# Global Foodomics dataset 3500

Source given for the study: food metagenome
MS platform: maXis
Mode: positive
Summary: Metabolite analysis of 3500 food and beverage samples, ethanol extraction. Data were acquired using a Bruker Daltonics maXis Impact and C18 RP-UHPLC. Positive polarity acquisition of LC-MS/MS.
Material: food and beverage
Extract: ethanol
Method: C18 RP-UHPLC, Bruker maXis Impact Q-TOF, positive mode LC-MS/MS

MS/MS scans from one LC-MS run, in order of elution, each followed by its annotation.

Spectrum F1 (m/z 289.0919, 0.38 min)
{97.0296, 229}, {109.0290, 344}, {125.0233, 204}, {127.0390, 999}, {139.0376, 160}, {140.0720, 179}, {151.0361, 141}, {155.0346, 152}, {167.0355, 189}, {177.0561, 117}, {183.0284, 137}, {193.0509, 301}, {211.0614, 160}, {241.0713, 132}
Composition C12H17O8+; not identified further. Estimated probability 0.98.
Assigned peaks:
  241.0713 C11H13O6+ (loss of CH4O2)
  183.0284 C8H7O5+
  155.0346 C7H7O4+
  127.0390 C6H7O3+
  125.0233 C6H5O3+
  109.0290 C6H5O2+

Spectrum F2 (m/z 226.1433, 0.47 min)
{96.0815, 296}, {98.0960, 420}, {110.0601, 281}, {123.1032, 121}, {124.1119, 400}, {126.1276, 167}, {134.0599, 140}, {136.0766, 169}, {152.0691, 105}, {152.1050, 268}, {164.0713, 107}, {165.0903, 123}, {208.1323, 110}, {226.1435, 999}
Composition C12H20NO3+; not identified further. Estimated probability 0.97.
Assigned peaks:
  226.1435 precursor
  208.1323 C12H18NO2+ (loss of H2O)
  165.0903 C10H13O2+ (loss of C2H7NO)
  164.0713 C9H10NO2+ (loss of C3H10O)
  136.0766 C8H10NO+ (loss of C4H10O2)
  126.1276 C8H16N+
  124.1119 C8H14N+
  110.0601 C6H8NO+
  98.0960 C6H12N+
  96.0815 C6H10N+

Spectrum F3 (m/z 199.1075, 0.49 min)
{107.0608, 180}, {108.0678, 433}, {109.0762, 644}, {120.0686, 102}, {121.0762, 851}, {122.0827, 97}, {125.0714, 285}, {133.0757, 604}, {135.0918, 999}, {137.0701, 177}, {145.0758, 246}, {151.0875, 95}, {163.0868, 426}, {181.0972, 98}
Ion C9H15N2O3+, likely [M+H]+ of C9H14N2O3; structure open. Likely class: Diazines. Estimated probability 1.00.
Assigned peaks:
  181.0972 C9H13N2O2+ (loss of H2O)
  163.0868 C9H11N2O+ (loss of 2 H2O)
  151.0875 C8H11N2O+ (loss of CH4O2)
  145.0758 C9H9N2+ (loss of 3 H2O)
  137.0701 C7H9N2O+ (loss of C2H6O2)
  135.0918 C8H11N2+ (loss of CH2O2 + H2O)
  133.0757 C8H9N2+ (loss of CH6O3)
  125.0714 C6H9N2O+ (loss of C3H6O2)
  121.0762 C7H9N2+ (loss of C2H6O3)
  120.0686 C7H8N2+•
  109.0762 C6H9N2+ (loss of C3H6O3)
  108.0678 C6H8N2+•
  107.0608 C6H7N2+ (loss of C3H8O3)
Possible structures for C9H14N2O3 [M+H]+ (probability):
  0.36 2-Methyl-3-(2',3',4'-trihydroxybutyl)pyrazine, Cc1nccnc1CC(O)C(O)CO
  0.17 4-(6-methylpyrazin-2-yl)butane-1,2,3-triol, Cc1cncc(CC(O)C(O)CO)n1
  0.47 something else

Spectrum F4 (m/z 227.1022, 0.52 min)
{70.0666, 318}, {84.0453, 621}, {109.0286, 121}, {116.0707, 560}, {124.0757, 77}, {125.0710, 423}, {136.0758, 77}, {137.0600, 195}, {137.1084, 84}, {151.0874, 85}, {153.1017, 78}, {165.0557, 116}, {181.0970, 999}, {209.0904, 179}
Ion C10H15N2O4+, likely [M+H]+ of C10H14N2O4; structure open. Likely class: Carboxylic acids and derivatives. Estimated probability 0.95.
Assigned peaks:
  181.0970 C9H13N2O2+ (loss of CH2O2)
  165.0557 C9H9O3+ (loss of CH6N2O)
  153.1017 C8H13N2O+ (loss of C2H2O3)
  151.0874 C8H11N2O+ (loss of C2H4O3)
  137.0600 C8H9O2+ (loss of C2H6N2O2)
  136.0758 C8H10NO+ (loss of C2H5NO3)
  125.0710 C6H9N2O+
  124.0757 C7H10NO+
  116.0707 C5H10NO2+
  109.0286 C6H5O2+
  84.0453 C4H6NO+

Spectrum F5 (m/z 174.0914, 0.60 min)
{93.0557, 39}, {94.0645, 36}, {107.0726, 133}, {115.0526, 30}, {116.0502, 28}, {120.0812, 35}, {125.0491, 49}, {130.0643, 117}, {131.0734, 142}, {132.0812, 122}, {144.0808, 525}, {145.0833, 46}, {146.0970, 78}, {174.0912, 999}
Composition C11H12NO+; not identified further. Estimated probability 0.99.
Assigned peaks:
  174.0912 precursor
  146.0970 C10H12N+ (loss of CO)
  144.0808 C10H10N+ (loss of CH2O)
  132.0812 C9H10N+ (loss of C2H2O)
  131.0734 C9H9N+•
  130.0643 C9H8N+ (loss of C2H4O)
  120.0812 C8H10N+ (loss of C3H2O)
  116.0502 C8H6N+ (loss of C3H6O)
  107.0726 C7H9N+•
  94.0645 C6H8N+ (loss of C5H4O)
Possible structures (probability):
  0.06 C[n+]1cccc(Cc2ccco2)c1 as [M]+ (in silico)
  0.04 5-(furan-2-ylmethyl)-2-methylpyridine, Cc1ccc(Cc2ccco2)cn1 as [M+H]+
  0.90 something else

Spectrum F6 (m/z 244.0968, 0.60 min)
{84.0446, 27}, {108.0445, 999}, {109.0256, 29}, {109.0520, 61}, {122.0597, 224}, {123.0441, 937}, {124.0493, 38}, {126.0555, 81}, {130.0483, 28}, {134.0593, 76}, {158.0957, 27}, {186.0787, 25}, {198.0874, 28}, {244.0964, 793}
Ion C14H14NO3+, likely [M+H]+ of C14H13NO3; structure open. Estimated probability 0.82.
Assigned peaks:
  244.0964 precursor
  134.0593 C8H8NO+
  126.0555 C6H8NO2+
  123.0441 C7H7O2+
  122.0597 C7H8NO+
  108.0445 C6H6NO+

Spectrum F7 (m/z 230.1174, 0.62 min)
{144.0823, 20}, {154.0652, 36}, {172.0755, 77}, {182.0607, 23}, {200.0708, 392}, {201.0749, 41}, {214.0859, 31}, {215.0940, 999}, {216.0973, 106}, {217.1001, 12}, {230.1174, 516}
Ion C14H16NO2+, likely [M+H]+ of C14H15NO2; structure open. Estimated probability 0.98.
Assigned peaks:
  230.1174 precursor
  215.0940 C13H13NO2+•
  200.0708 C12H10NO2+ (loss of C2H6)
  172.0755 C11H10NO+ (loss of C3H6O)

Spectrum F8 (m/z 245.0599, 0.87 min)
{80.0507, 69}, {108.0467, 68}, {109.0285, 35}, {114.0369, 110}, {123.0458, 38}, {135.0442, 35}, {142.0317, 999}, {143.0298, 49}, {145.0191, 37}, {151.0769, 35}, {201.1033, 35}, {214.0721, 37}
Ion C9H13N2O4S+, likely [M+H]+ of C9H12N2O4S; structure open. Likely class: Carboxylic acids and derivatives. Estimated probability 0.97.
Assigned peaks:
  142.0317 C6H8NOS+
  114.0369 C5H8NS+
Possible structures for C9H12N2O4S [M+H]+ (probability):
  0.10 O=C(O)CNC(=O)C1CSC2CCC(=O)N21 (in silico)
  0.05 O=C(O)CNC(=O)C12CCC(=O)N1CCS2 (in silico)
  0.85 something else

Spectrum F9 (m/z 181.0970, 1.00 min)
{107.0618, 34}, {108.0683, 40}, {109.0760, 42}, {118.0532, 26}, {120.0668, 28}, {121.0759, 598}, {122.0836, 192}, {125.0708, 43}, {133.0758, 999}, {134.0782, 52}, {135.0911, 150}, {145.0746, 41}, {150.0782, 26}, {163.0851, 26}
Composition C9H13N2O2+; not identified further. Estimated probability 1.00.
Assigned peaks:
  135.0911 C8H11N2+ (loss of CH2O2)
  133.0758 C8H9N2+ (loss of CH4O2)
  125.0708 C6H9N2O+ (loss of C3H4O)
  122.0836 C7H10N2+•
  121.0759 C7H9N2+ (loss of C2H4O2)
  109.0760 C6H9N2+ (loss of C3H4O2)

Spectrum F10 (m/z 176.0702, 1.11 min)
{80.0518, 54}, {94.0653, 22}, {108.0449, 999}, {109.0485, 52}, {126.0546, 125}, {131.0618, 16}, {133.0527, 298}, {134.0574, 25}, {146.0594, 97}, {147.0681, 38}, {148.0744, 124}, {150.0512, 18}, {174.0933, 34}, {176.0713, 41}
Ion C10H10NO2+, likely [M+H]+ of C10H9NO2; structure open. Estimated probability 0.97.
Assigned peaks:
  176.0713 precursor
  146.0594 C9H8NO+ (loss of CH2O)
  133.0527 C8H7NO+•
  126.0546 C6H8NO2+ (loss of C4H2)
  108.0449 C6H6NO+ (loss of C4H4O)
Possible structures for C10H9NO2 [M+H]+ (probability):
  0.17 Oc1ccc(Cc2ccco2)nc1 (in silico)
  0.83 something else

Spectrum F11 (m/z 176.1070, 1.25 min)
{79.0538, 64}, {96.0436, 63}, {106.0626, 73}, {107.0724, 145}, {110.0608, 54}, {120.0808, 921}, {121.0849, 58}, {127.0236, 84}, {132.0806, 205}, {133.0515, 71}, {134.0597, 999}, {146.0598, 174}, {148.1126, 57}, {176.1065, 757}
Composition C11H14NO+; not identified further. Estimated probability 1.00.
Assigned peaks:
  176.1065 precursor
  148.1126 C10H14N+ (loss of CO)
  146.0598 C9H8NO+ (loss of C2H6)
  134.0597 C8H8NO+ (loss of C3H6)
  132.0806 C9H10N+ (loss of C2H4O)
  120.0808 C8H10N+ (loss of C3H4O)
  110.0608 C6H8NO+ (loss of C5H6)
  107.0724 C7H9N+•
  96.0436 C5H6NO+ (loss of C6H8)
  79.0538 C6H7+ (loss of C5H7NO)

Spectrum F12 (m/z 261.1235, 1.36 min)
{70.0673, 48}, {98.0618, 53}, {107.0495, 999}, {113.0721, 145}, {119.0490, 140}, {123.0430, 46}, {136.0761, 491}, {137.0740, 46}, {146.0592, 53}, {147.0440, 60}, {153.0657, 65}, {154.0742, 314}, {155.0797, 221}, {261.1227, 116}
cyclo(tyrosyl-prolyl), C14H16N2O3, [M+H]+, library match (level 2). SMILES OC1=NC(Cc2ccc(O)cc2)C(=O)N2CCCC12. Belongs to Organic acids and derivatives / Carboxylic acids and derivatives.
Assigned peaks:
  261.1227 precursor
  154.0742 C7H10N2O2+•
  153.0657 C7H9N2O2+ (*C1N=C(O)C2CCCN2C1=O)
  147.0440 C9H7O2+
  136.0761 C8H10NO+ tyrosine immonium
  119.0490 C8H7O+
  107.0495 C7H7O+ hydroxybenzyl

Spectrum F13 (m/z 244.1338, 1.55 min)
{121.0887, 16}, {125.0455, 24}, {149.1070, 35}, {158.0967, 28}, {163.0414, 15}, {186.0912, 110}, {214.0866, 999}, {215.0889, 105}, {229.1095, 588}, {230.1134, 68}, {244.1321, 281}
Ion C15H18NO2+, likely [M+H]+ of C15H17NO2; structure open. Estimated probability 0.90.
Assigned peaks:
  244.1321 precursor
  229.1095 C14H15NO2+•
  214.0866 C13H12NO2+ (loss of C2H6)
  186.0912 C12H12NO+ (loss of C3H6O)
Possible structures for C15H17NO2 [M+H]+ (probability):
  0.13 5,8-dimethoxy-1,2,3,4-tetrahydroacridine, COc1ccc(OC)c2nc3c(cc12)CCCC3
  0.87 something else

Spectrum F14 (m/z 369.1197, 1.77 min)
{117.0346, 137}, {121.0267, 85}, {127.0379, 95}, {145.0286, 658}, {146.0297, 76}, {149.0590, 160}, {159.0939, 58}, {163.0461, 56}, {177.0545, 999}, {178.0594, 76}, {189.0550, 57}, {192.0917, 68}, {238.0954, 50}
C17H20O9, seen as [M+H]+. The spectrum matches 4-Feruloylquinic acid, COc1cc(C=CC(=O)OC2C(O)CC(O)(C(=O)O)CC2O)ccc1O (MSI level 2). Ambiguous: 3-O-Feruloylquinic acid (COc1cc(C=CC(=O)OC2CC(O)(C(=O)O)CC(O)C2O)ccc1O) fits too. Class: Organic oxygen compounds / Organooxygen compounds.
Assigned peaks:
  177.0545 C10H9O3+
  149.0590 C9H9O2+
  145.0286 C9H5O2+

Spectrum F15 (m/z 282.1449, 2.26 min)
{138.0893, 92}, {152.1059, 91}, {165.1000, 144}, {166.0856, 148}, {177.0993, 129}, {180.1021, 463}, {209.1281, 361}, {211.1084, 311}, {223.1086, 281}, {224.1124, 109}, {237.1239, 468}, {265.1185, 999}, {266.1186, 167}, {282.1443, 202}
Tentative composition C13H20N3O4+. Estimated probability 0.82.
Assigned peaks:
  282.1443 precursor
  265.1185 C13H17N2O4+ (loss of NH3)
  237.1239 C12H17N2O3+ (loss of CH3NO)
  223.1086 C11H15N2O3+ (loss of C2H5NO)
  211.1084 C10H15N2O3+ (loss of C3H5NO)
  209.1281 C11H17N2O2+ (loss of C2H3NO2)
  180.1021 C10H14NO2+
  166.0856 C9H12NO2+

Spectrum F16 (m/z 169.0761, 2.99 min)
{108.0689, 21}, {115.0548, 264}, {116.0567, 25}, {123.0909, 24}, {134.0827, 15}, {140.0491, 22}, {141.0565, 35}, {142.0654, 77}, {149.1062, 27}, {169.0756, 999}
Ion C11H9N2+, likely [M+H]+ of C11H8N2; structure open. Likely class: Indoles and derivatives. Estimated probability 1.00.
Assigned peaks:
  169.0756 precursor
  142.0654 C10H8N+ (loss of HCN)
  141.0565 C10H7N+•
  140.0491 C10H6N+ (loss of CH3N)
  115.0548 C9H7+ (loss of C2H2N2)
Possible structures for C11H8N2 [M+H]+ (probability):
  0.07 Norharman, c1ccc2c(c1)[nH]c1cnccc12
  0.05 Carboline, c1ccc2c(c1)[nH]c1ncccc12
  0.88 something else

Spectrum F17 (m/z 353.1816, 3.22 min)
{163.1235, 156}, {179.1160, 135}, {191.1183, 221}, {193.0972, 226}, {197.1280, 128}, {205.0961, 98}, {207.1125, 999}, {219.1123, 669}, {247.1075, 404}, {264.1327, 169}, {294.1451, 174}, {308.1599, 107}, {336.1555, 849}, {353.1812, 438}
Formula C16H24N4O5 ([M+H]+), rings plus double bonds: 7. No structure assigned.
Assigned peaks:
  353.1812 precursor
  336.1555 C16H22N3O5+ (loss of NH3)
  308.1599 C15H22N3O4+ (loss of CH3NO)
  294.1451 C14H20N3O4+ (loss of C2H5NO)
  247.1075 C13H15N2O3+
  219.1123 C12H15N2O2+
  207.1125 C11H15N2O2+
  197.1280 C10H17N2O2+
  193.0972 C10H13N2O2+
  191.1183 C11H15N2O+
  163.1235 C10H15N2+

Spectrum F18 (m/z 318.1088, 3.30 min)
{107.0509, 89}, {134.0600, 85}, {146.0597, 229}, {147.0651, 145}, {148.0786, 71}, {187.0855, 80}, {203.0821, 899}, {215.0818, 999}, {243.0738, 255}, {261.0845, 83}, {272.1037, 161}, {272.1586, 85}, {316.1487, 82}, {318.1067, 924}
Ion C15H16N3O5+, likely [M+H]+ of C15H15N3O5; structure open. Estimated probability 0.83.
Assigned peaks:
  318.1067 precursor
  272.1037 C14H14N3O3+ (loss of CH2O2)
  215.0818 C12H11N2O2+
  203.0821 C11H11N2O2+
  147.0651 C6H11O4+
  146.0597 C9H8NO+
  134.0600 C8H8NO+

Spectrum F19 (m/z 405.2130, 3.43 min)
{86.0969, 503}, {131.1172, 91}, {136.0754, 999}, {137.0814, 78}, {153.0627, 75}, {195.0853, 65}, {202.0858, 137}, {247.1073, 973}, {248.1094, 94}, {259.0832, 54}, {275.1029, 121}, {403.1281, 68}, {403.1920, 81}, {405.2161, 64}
Ion C20H29N4O5+, likely [M+H]+ of C20H28N4O5; structure open. Estimated probability 0.95.
Assigned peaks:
  405.2161 precursor
  275.1029 C14H15N2O4+
  259.0832 C12H11N4O3+
  247.1073 C13H15N2O3+
  202.0858 C12H12NO2+
  136.0754 C8H10NO+
  131.1172 C6H15N2O+
  86.0969 C5H12N+

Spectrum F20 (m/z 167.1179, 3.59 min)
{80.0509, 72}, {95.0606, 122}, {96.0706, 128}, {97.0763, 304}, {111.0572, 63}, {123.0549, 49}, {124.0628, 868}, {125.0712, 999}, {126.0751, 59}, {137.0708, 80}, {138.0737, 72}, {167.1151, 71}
Ion C9H15N2O+, likely [M+H]+ of C9H14N2O; structure open. Likely class: Diazines. Estimated probability 0.99.
Assigned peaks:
  137.0708 C7H9N2O+ (loss of C2H6)
  125.0712 C6H9N2O+ (loss of C3H6)
  124.0628 C6H8N2O+•
  123.0549 C6H7N2O+ (loss of C3H8)
  97.0763 C5H9N2+ (loss of C4H6O)
  95.0606 C5H7N2+ (loss of C4H8O)
Possible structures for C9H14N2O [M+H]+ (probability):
  0.42 3-Isobutyl-2-methoxypyrazine, COc1nccnc1CC(C)C
  0.08 5-methyl-3-(2-methylpropyl)-1H-pyrazin-2-one, Cc1c[nH]c(=O)c(CC(C)C)n1
  0.05 1-methyl-3-(2-methylpropyl)pyrazin-2-one, CC(C)Cc1nccn(C)c1=O
  0.03 Cc1cnc(CC(C)C)c(=O)[nH]1 (in silico)
  0.03 Cc1ncc(CC(C)C)nc1O (in silico)
  0.39 something else

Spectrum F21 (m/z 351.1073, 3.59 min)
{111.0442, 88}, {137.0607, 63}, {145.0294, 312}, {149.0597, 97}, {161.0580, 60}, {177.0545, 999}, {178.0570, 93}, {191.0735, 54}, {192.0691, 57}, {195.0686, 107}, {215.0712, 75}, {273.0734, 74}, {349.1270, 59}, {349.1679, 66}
Composition C17H19O8+; not identified further. Likely class: Cinnamic acids and derivatives. Estimated probability 0.96.
Assigned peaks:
  215.0712 C13H11O3+
  177.0545 C10H9O3+
  149.0597 C9H9O2+
  145.0294 C9H5O2+
  137.0607 C8H9O2+
  111.0442 C6H7O2+
Possible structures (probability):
  0.28 3-O-Feruloylquinic acid, COc1cc(C=CC(=O)OC2CC(O)(C(=O)O)CC(O)C2O)ccc1O as [M+H-H2O]+
  0.10 3-Feruloyl-1,5-quinolactone, COc1cc(C=CC(=O)OC2CC3(O)CC(OC3=O)C2O)ccc1O as [M+H]+
  0.04 4-Feruloyl-1,5-quinolactone, COc1cc(C=CC(=O)OC2C(O)CC3(O)CC2OC3=O)ccc1O as [M+H]+
  0.03 COc1ccc(C=CC(=O)OC2CC3(O)CC(OC3=O)C2O)cc1O as [M+H]+
  0.55 something else

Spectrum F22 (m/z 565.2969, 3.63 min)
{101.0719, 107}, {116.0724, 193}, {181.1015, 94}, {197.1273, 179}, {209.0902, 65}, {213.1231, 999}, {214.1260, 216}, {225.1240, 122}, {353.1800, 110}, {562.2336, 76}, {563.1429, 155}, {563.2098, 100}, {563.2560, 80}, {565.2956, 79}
Ion C26H41N6O8+, likely [M+H]+ of C26H40N6O8; structure open. Likely class: Polypeptides. Estimated probability 0.92.
Assigned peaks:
  565.2956 precursor
  225.1240 C11H17N2O3+
  213.1231 C10H17N2O3+
  197.1273 C8H15N5O+•
  181.1015 C14H13+
  101.0719 C4H9N2O+
Possible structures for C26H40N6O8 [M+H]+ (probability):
  0.06 CCC(C)C(NC(=O)C1CCC(=O)N1)C(=O)NC(CCC(N)=O)C(=O)N1CCCC1C(=O)N1CCCC1C(=O)O (in silico)
  0.04 CC(C)CC(NC(=O)C1CCC(=O)N1)C(=O)NC(CCC(N)=O)C(=O)N1CCCC1C(=O)N1CCCC1C(=O)O (in silico)
  0.90 something else

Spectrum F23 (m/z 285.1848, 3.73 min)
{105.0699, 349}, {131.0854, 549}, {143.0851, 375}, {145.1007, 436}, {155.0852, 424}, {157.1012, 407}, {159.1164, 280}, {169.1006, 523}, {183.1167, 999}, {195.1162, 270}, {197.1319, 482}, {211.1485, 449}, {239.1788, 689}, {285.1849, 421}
Composition C19H25O2+; not identified further. Estimated probability 0.99.
Assigned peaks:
  285.1849 precursor
  239.1788 C18H23+ (loss of CH2O2)
  211.1485 C16H19+ (loss of C3H6O2)
  197.1319 C15H17+ (loss of C4H8O2)
  195.1162 C15H15+ (loss of C4H10O2)
  183.1167 C14H15+
  169.1006 C13H13+
  159.1164 C12H15+
  157.1012 C12H13+
  155.0852 C12H11+
  145.1007 C11H13+
  143.0851 C11H11+
  131.0854 C10H11+
  105.0699 C8H9+

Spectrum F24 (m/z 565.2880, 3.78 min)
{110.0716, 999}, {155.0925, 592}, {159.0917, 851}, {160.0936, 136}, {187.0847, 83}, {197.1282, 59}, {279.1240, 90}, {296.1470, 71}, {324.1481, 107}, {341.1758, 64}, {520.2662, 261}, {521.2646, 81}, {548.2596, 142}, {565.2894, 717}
Ion C28H37N8O5+, likely [M+H]+ of C28H36N8O5; structure open. Likely class: Polypeptides. Estimated probability 0.99.
Assigned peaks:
  565.2894 precursor
  520.2662 C27H34N7O4+ (loss of CH3NO)
  324.1481 C19H20N2O3+•
  296.1470 C11H18N7O3+
  279.1240 C16H15N4O+
  197.1282 C10H17N2O2+
  159.0917 C10H11N2+
  155.0925 C6H11N4O+
  110.0716 C5H8N3+
Possible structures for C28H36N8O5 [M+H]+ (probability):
  0.12 CC(C)CC(NC(=O)C1CCC(=O)N1)C(=O)NC(Cc1c[nH]c2ccccc12)C(=O)NC(Cc1cnc[nH]1)C(N)=O (in silico)
  0.06 CCC(C)C(NC(=O)C1CCC(=O)N1)C(=O)NC(Cc1c[nH]c2ccccc12)C(=O)NC(Cc1cnc[nH]1)C(N)=O (in silico)
  0.82 something else

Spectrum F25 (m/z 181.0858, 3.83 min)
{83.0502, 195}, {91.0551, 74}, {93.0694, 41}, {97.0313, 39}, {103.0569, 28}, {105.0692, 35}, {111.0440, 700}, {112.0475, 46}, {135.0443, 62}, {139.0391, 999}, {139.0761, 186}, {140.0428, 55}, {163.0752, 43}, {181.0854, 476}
Ion C10H13O3+, likely [M+H]+ of C10H12O3; structure open. Estimated probability 0.96.
Assigned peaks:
  181.0854 precursor
  163.0752 C10H11O2+ (loss of H2O)
  139.0761 C8H11O2+ (loss of C2H2O)
  139.0391 C7H7O3+ (loss of C3H6)
  135.0443 C8H7O2+ (loss of C2H6O)
  111.0440 C6H7O2+ (loss of C4H6O)
  93.0694 C7H9+ (loss of C3H4O3)
  91.0551 C7H7+ (loss of C3H6O3)

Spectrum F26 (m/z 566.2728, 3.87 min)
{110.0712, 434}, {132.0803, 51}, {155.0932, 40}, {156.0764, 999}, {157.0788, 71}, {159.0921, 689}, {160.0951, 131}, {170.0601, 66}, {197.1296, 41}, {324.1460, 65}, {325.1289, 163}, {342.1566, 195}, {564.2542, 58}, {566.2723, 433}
Ion C28H36N7O6+, likely [M+H]+ of C28H35N7O6; structure open. Likely class: Polypeptides. Estimated probability 0.99.
Assigned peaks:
  566.2723 precursor
  342.1566 C17H20N5O3+
  325.1289 C17H17N4O3+
  324.1460 C17H18N5O2+
  170.0601 C11H8NO+
  159.0921 C10H11N2+
  156.0764 C6H10N3O2+
  132.0803 C9H10N+
  110.0712 C5H8N3+
Possible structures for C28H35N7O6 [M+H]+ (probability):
  0.16 CCC(C)C(NC(=O)C1CCC(=O)N1)C(=O)NC(Cc1c[nH]c2ccccc12)C(=O)NC(Cc1cnc[nH]1)C(=O)O (in silico)
  0.06 CC(C)CC(NC(=O)C1CCC(=O)N1)C(=O)NC(Cc1c[nH]c2ccccc12)C(=O)NC(Cc1cnc[nH]1)C(=O)O (in silico)
  0.78 something else

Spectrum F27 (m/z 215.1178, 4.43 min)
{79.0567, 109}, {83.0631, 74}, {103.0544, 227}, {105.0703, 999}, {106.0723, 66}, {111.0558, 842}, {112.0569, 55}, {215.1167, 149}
Ion C13H15N2O+, likely [M+H]+ of C13H14N2O; structure open. Estimated probability 0.95.
Assigned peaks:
  215.1167 precursor
  111.0558 C5H7N2O+
  105.0703 C8H9+
  103.0544 C8H7+

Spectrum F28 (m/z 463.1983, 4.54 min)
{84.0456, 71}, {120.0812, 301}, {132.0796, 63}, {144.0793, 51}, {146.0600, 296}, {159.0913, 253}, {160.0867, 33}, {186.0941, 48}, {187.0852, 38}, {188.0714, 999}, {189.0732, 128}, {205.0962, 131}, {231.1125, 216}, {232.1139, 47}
Composition C25H27N4O5+; not identified further. Likely class: Carboxylic acids and derivatives. Estimated probability 0.96.
Assigned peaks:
  231.1125 C13H15N2O2+
  188.0714 C11H10NO2+
  159.0913 C10H11N2+
  146.0600 C9H8NO+
  120.0812 C8H10N+

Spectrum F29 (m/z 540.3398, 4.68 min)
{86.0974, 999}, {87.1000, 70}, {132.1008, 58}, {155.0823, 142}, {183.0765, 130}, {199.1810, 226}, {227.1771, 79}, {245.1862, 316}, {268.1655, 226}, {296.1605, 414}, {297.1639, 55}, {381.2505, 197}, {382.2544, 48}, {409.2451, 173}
Ion C26H46N5O7+, likely [M+H]+ of C26H45N5O7; structure open. Likely class: Polypeptides. Estimated probability 0.90.
Assigned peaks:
  409.2451 C20H33N4O5+
  381.2505 C19H33N4O4+
  296.1605 C14H22N3O4+
  268.1655 C13H22N3O3+
  245.1862 C12H25N2O3+
  199.1810 C11H23N2O+
  183.0765 C8H11N2O3+
  155.0823 C7H11N2O2+
  86.0974 C5H12N+

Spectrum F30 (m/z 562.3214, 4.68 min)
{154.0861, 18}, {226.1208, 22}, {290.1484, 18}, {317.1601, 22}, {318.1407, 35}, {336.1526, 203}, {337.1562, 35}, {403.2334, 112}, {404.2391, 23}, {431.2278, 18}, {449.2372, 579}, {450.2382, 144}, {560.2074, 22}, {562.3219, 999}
Ion C26H45N5NaO7+, likely [M+Na]+ of C26H45N5O7; structure open. Estimated probability 0.92.
Assigned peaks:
  562.3219 precursor
  449.2372 C20H34N4NaO6+
  403.2334 C21H31N4O4+
  318.1407 C11H20N5O6+

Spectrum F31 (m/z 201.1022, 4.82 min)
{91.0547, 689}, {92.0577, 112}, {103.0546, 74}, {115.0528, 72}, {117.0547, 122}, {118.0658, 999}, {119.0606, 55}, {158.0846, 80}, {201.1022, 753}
Ion C12H13N2O+, likely [M+H]+ of C12H12N2O; structure open. Estimated probability 0.95.
Assigned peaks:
  201.1022 precursor
  119.0606 C7H7N2+ (loss of C5H6O)
  118.0658 C8H8N+ (loss of C4H5NO)
  103.0546 C8H7+ (loss of C4H6N2O)
  91.0547 C7H7+
Possible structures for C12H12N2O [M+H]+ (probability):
  0.34 4-benzylidene-2-ethyl-1H-imidazol-5-one, CCC1=NC(=Cc2ccccc2)C(=O)N1
  0.12 2-benzylidene-5-methyliminopyrrolidin-3-one, CN=C1CC(=O)C(=Cc2ccccc2)N1
  0.05 5-benzylidene-2,3-dimethylimidazol-4-one, CC1=NC(=Cc2ccccc2)C(=O)N1C
  0.49 something else

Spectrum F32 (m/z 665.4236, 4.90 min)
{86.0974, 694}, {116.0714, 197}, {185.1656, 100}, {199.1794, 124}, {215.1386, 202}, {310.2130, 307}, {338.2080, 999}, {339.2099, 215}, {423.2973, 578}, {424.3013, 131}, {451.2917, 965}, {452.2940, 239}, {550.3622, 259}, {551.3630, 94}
Ion C33H57N6O8+, likely [M+H]+ of C33H56N6O8; structure open. Estimated probability 0.97.
Assigned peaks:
  451.2917 C23H39N4O5+
  423.2973 C22H39N4O4+
  338.2080 C17H28N3O4+
  310.2130 C16H28N3O3+
  215.1386 C10H19N2O3+
  185.1656 C10H21N2O+
  116.0714 C5H10NO2+
  86.0974 C5H12N+

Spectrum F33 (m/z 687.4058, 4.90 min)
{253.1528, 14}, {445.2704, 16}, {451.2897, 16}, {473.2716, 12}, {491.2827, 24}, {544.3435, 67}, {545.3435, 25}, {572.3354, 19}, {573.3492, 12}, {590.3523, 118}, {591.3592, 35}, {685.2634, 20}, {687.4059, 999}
Ion C33H56N6NaO8+, likely [M+Na]+ of C33H56N6O8; structure open. This ion alone may not settle the call. Estimated probability 0.90.
Assigned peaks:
  687.4059 precursor
  591.3592 C28H50N5NaO7+•
  590.3523 C28H49N5NaO7+ (loss of C5H7NO)
  473.2716 C20H37N6O7+
  451.2897 C21H40N4NaO5+
  253.1528 C11H22N2NaO3+

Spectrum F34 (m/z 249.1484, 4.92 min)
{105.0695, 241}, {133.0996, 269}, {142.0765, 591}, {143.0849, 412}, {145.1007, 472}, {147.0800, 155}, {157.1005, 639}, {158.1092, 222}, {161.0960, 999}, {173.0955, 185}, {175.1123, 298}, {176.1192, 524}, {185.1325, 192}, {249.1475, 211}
Ion C15H21O3+, likely [M+H]+ of C15H20O3; structure open. Estimated probability 0.93.
Assigned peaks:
  249.1475 precursor
  185.1325 C14H17+ (loss of CH2O2 + H2O)
  176.1192 C12H16O+•
  175.1123 C12H15O+ (loss of C3H6O2)
  173.0955 C12H13O+ (loss of C3H8O2)
  161.0960 C11H13O+ (loss of C4H8O2)
  158.1092 C12H14+•
  157.1005 C12H13+ (loss of C3H8O3)
  147.0800 C10H11O+
  145.1007 C11H13+
  143.0849 C11H11+
  105.0695 C8H9+

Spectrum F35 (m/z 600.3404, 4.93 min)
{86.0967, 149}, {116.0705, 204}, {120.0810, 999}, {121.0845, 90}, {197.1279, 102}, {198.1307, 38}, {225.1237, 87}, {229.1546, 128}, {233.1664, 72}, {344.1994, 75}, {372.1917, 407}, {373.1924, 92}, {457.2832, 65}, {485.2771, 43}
Ion C31H46N5O7+, likely [M+H]+ of C31H45N5O7; structure open. Likely class: Polypeptides. Estimated probability 0.99.
Assigned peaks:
  485.2771 C26H37N4O5+
  372.1917 C20H26N3O4+
  229.1546 C11H21N2O3+
  225.1237 C11H17N2O3+
  197.1279 C10H17N2O2+
  120.0810 C8H10N+
  116.0705 C5H10NO2+
  86.0967 C5H12N+
Possible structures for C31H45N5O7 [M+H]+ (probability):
  0.09 CCC(C)C(NC(=O)C(Cc1ccccc1)NC(=O)C(CC(C)C)NC(=O)C1CCC(=O)N1)C(=O)N1CCCC1C(=O)O (in silico)
  0.07 CCC(C)C(NC(=O)C1CCC(=O)N1)C(=O)NC(Cc1ccccc1)C(=O)NC(C(=O)N1CCCC1C(=O)O)C(C)CC (in silico)
  0.84 something else
